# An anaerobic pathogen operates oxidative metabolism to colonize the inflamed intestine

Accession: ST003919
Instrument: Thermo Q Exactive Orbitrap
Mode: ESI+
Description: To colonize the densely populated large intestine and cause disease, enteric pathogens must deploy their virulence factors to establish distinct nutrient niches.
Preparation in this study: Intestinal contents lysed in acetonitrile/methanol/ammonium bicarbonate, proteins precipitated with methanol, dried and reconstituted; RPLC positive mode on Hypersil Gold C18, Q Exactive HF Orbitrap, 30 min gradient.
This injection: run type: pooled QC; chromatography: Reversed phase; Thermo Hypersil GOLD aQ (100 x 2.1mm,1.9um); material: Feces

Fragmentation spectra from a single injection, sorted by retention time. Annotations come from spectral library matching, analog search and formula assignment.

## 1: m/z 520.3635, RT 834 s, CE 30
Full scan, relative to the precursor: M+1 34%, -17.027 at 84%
467.3165,1.000(C30H43O4+) 485.3269,0.902(C30H45O5+) 503.3378,0.483(C30H47O6+) 421.3117,0.395(C29H41O2+) 457.3334,0.389 449.3054,0.381(C30H41O3+)
439.3213,0.342(C29H43O3+) 187.1489,0.221(C14H19+) 173.1328,0.212(C13H17+) 229.1585,0.211(C16H21O+)
Call: Ion C30H50NO6+, likely [M+NH4]+ of C30H46O6; structure open.

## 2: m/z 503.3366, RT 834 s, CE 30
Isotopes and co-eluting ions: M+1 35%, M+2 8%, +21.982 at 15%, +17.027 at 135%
467.3169,1.000(C30H43O4+) 421.3103,0.704(C29H41O2+) 449.3049,0.580(C30H41O3+) 485.3321,0.544 175.1484,0.469(C13H19+) 173.1324,0.453(C13H17+)
439.3223,0.445(C29H43O3+) 457.3349,0.438 221.1530,0.437(C14H21O2+) 145.1012,0.353(C11H13+)
Call: Ion formula C30H47O6+; adduct and structure open.

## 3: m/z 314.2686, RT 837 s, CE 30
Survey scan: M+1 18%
128.1434,1.000(C8H18N+) 314.2698,0.190(C18H36NO3+ precursor) 186.1496,0.131(C10H20NO2+) 168.1387,0.058(C10H18NO+) 69.0699,0.050(C5H9+) 269.0808,0.022
Call: Ion formula C18H36NO3+; adduct and structure open.

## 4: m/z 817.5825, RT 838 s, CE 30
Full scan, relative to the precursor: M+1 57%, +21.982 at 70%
355.2633,1.000(C24H35O2+) 373.2738,0.729(C24H37O3+) 337.2526,0.111(C24H33O+) 159.1169,0.095(C12H15+) 161.1324,0.066(C12H17+) 147.1170,0.047(C11H15+)
173.1328,0.045(C13H17+) 319.2422,0.041(C24H31+) 213.1642,0.040(C16H21+) 81.0705,0.039
Call: Ion formula C48H81O10+; adduct and structure open. Class: Steroids and steroid derivatives.
Ranked candidates for C24H40O5 [2M+H]+: Muricholic acid, CC(CCC(=O)O)C1CCC2C3C(O)C(O)C4CC(O)CCC4(C)C3CCC12C, p=30%; none of these, p=70%

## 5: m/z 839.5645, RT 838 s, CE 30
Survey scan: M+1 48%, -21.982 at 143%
431.2771,1.000(C24H40NaO5+)
Call: Ion formula C48H80NaO10+; adduct and structure open. Another ion of the same compound would help confirm this.

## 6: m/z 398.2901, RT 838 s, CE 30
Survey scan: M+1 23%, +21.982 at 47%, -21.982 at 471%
59.0495,1.000(C3H7O+) 86.0607,0.670(C4H8NO+) 206.9287,0.412 117.0910,0.398(C6H13O2+) 174.9195,0.369 182.9711,0.346
Call: Ion formula C22H40NO5+; adduct and structure open.

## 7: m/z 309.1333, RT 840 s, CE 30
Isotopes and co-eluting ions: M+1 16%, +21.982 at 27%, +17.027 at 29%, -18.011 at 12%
291.1227,1.000(C16H19O5+) 231.1021,0.419(C14H15O3+) 259.0971,0.373(C15H15O4+) 263.1278,0.329(C15H19O4+) 309.1331,0.323(C16H21O6+ precursor) 197.0806,0.266(C10H13O4+)
217.0863,0.257(C13H13O3+) 277.1065,0.208(C15H17O5+) 199.0753,0.200(C13H11O2+) 195.1013,0.161(C11H15O3+)
Call: Ion C16H21O6+, likely [M+H]+ of C16H20O6; structure open. Class: Prenol lipids.
Ranked candidates for C16H20O6 [M+H]+: COC1=C(OC)C(=O)C(CCC2(C)CCC(=O)O2)=C(C)C1=O, p=30%; COC1=C(OC)C(=O)C(CC=C(C)CCC(=O)O)=C(C)C1=O, p=17%; COCC12C(=O)C(OC)=CC(=O)C1CC=C(C)C2CC(=O)O, p=9%; C=CCC1=C(C(C)(C)CC(=O)O)C(=O)C(OC)=C(OC)C1=O, p=4%; none of these, p=40%

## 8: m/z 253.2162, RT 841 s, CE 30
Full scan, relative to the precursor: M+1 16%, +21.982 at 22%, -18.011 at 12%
253.2174,1.000(C16H29O2+ precursor) 235.2059,0.815(C16H27O+) 69.0700,0.732(C5H9+) 217.1953,0.696(C16H25+) 95.0857,0.621(C7H11+) 83.0859,0.609(C6H11+)
81.0704,0.583(C6H9+) 97.1015,0.542(C7H13+) 55.0545,0.449(C4H7+) 135.1170,0.449(C10H15+)
Call: Ion formula C16H29O2+; adduct and structure open. Class: Fatty Acyls.

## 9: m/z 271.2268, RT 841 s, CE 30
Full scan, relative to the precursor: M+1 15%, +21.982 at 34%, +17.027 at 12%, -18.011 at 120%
69.0700,1.000(C5H9+) 217.1955,0.762(C16H25+) 95.0859,0.726(C7H11+) 97.1015,0.717(C7H13+) 235.2061,0.689(C16H27O+) 107.9670,0.678
83.0861,0.628(C6H11+) 81.0705,0.504(C6H9+) 121.1013,0.452(C9H13+) 253.2168,0.451(C16H29O2+)
Call: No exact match. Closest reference: 12-Hydroxy lauric acid, O=C(O)CCCCCCCCCCCO ([M+H]+ 217.1798), shifted by +54.0470 (+C4H6). Formula C16H30O3, [M+H]+. The formula is firmer than the structure.

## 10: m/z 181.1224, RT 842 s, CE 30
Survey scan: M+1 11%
181.1224,1.000(C11H17O2+ precursor) 135.1170,0.161(C10H15+) 163.1119,0.137(C11H15O+) 107.0857,0.067(C8H11+) 121.1012,0.048(C9H13+) 95.0860,0.044(C7H11+)
145.1013,0.036(C11H13+) 139.0753,0.026(C8H11O2+) 139.0394,0.023 123.0806,0.022(C8H11O+)
Call: Dihydroactinidiolide, C11H16O2, [M+H]+, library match (level 2). SMILES CC1(C)CCCC2(C)OC(=O)C=C12. Belongs to Organoheterocyclic compounds / Benzofurans.

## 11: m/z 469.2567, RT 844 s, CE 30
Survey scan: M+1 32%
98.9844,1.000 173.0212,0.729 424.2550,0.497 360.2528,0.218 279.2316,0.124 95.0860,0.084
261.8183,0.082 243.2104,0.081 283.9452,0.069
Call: No confident match or formula.

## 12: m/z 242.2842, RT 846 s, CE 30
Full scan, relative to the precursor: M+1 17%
242.2842,1.000(C16H36N+ precursor) 142.1591,0.063(C9H20N+) 186.2217,0.038(C12H28N+) 184.2067,0.019(C12H26N+)
Call: C16H36N, seen as [M]+; assigned to Tetrabutylammonium, CCCC[N+](CCCC)(CCCC)CCCC. Class: Organonitrogen compounds.
Ranked candidates for C16H36N [M]+: Tetrabutylammonium, CCCC[N+](CCCC)(CCCC)CCCC, p=95%; none of these, p=5%

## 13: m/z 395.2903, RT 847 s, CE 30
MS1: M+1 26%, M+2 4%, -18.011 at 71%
377.2795,1.000(C22H37N2O3+) 395.2922,0.838(C22H39N2O4+ precursor) 70.0652,0.537(C4H8N+) 359.2698,0.359(C22H35N2O2+) 87.0920,0.221(C4H11N2+) 330.2434,0.105(C21H32NO2+)
81.0703,0.104(C6H9+) 278.2188,0.104 67.0542,0.097(C5H7+) 360.1942,0.076
Call: Ion formula C22H39N2O4+; adduct and structure open.

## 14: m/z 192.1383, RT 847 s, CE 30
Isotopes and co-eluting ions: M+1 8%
192.1383,1.000(C12H18NO+ precursor) 119.0491,0.754(C8H7O+) 100.0757,0.061(C5H10NO+) 73.0283,0.023 107.9669,0.016
Call: Ion formula C12H18NO+; adduct and structure open. Class: Benzene and substituted derivatives.

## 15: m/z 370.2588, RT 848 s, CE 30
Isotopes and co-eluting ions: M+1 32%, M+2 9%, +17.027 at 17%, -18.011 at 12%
370.2595,1.000(C20H36NO5+ precursor) 352.2474,0.516(C20H34NO4+) 299.2004,0.176(C20H27O2+) 256.1558,0.138 245.1887,0.132 164.1601,0.126
161.0957,0.104(C11H13O+)
Call: Ion formula C20H36NO5+; adduct and structure open.

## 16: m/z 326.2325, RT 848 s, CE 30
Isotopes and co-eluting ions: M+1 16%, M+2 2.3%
86.0969,1.000(C5H12N+) 132.1020,0.872(C6H14NO2+) 326.2327,0.544(C18H32NO4+ precursor) 308.2220,0.346(C18H30NO3+) 177.1275,0.202(C12H17O+) 135.1168,0.171(C10H15+)
262.2166,0.166(C17H28NO+) 133.1013,0.141(C10H13+) 149.1328,0.121(C11H17+) 280.2269,0.121(C17H30NO2+)
Call: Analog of JA-L-Ile (CCC=CCC1C(=O)CCC1CC(=O)NC(C(=O)O)C(C)CC); mass difference +2.0157, +H2. That gives C18H31NO4 ([M+H]+). The scaffold is a hypothesis.

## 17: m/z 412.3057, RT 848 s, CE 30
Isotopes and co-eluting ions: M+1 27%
341.2474,1.000(C23H33O2+) 359.2578,0.521(C23H35O3+) 118.0863,0.107 323.2369,0.080(C23H31O+) 412.3058,0.079(C23H42NO5+ precursor) 281.2259,0.060(C21H29+)
377.2695,0.051(C23H37O4+) 213.1644,0.035 231.1384,0.034 171.1174,0.033
Call: Ion formula C23H42NO5+; adduct and structure open. Class: Steroids and steroid derivatives.

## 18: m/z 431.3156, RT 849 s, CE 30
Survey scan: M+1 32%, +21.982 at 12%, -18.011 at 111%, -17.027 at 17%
413.3051,1.000(C27H41O3+) 431.3199,0.292(C27H43O4+ precursor) 395.2963,0.199 159.1173,0.109(C12H15+) 161.1331,0.099(C12H17+) 81.0705,0.084(C6H9+)
95.0861,0.082(C7H11+) 199.1483,0.070(C15H19+) 173.1336,0.063(C13H17+) 109.1009,0.059(C8H13+)
Call: Ion formula C27H43O4+; adduct and structure open. Class: Steroids and steroid derivatives.

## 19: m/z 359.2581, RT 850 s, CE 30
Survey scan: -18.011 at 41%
341.2474,1.000(C23H33O2+) 81.0704,0.215(C6H9+) 67.0544,0.194(C5H7+) 277.2164,0.186(C18H29O2+) 95.0860,0.142(C7H11+) 109.1015,0.136(C8H13+)
107.0857,0.129(C8H11+) 133.1012,0.115(C10H13+) 359.2623,0.115(C23H35O3+ precursor) 171.1167,0.106(C13H15+)
Call: Ion formula C23H35O3+; adduct and structure open. Possibly formed in the source.

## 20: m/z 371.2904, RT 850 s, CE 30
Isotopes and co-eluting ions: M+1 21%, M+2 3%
326.2331,1.000(C18H32NO4+) 308.2222,0.668(C18H30NO3+) 132.1021,0.528(C6H14NO2+) 86.0968,0.460(C5H12N+) 353.2477,0.313 208.8986,0.186
135.1171,0.146(C10H15+) 81.0704,0.144(C6H9+) 93.0707,0.105(C7H9+) 63.9201,0.100
Call: Ion C20H39N2O4+; neutral C20H38N2O4, RDBE 3; structure open.
